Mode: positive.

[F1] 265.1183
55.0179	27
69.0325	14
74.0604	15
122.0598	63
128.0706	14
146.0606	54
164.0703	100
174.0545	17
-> Ion formula C13H17N2O4+; adduct and structure open.
Peak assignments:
174.0545 = C10H8NO2+ (loss of C3H9NO2)
164.0703 = C9H10NO2+
146.0606 = C9H8NO+
128.0706 = C6H10NO2+
122.0598 = C7H8NO+
74.0604 = C3H8NO+
69.0325 = C4H5O+
55.0179 = C3H3O+

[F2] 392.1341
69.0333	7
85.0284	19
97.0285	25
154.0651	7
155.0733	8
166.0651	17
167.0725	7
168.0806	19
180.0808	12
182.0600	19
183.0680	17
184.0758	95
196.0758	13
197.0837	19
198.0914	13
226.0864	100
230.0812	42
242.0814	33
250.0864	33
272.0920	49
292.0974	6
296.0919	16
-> The ion is best explained as C19H22NO8+.
Peak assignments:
296.0919 = C17H14NO4+ (loss of C2H8O4)
292.0974 = C18H14NO3+
272.0920 = C15H14NO4+
250.0864 = C16H12NO2+
242.0814 = C14H12NO3+
230.0812 = C13H12NO3+
226.0864 = C14H12NO2+
198.0914 = C13H12NO+
197.0837 = C13H11NO+•
196.0758 = C13H10NO+
184.0758 = C12H10NO+
183.0680 = C12H9NO+•
182.0600 = C12H8NO+
180.0808 = C13H10N+
168.0806 = C12H10N+
166.0651 = C12H8N+
154.0651 = C11H8N+
97.0285 = C5H5O2+
85.0284 = C4H5O2+
69.0333 = C4H5O+

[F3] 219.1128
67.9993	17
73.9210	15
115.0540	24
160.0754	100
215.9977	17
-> C12H15N2O2+; most likely C12H14N2O2 as [M+H]+. No structure assigned.
Peak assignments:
160.0754 = C10H10NO+ (loss of C2H5NO)
115.0540 = C9H7+
Chance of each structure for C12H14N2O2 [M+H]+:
0.30 N-Acetylserotonin, CC(=O)NCCc1c[nH]c2ccc(O)cc12
0.70 other
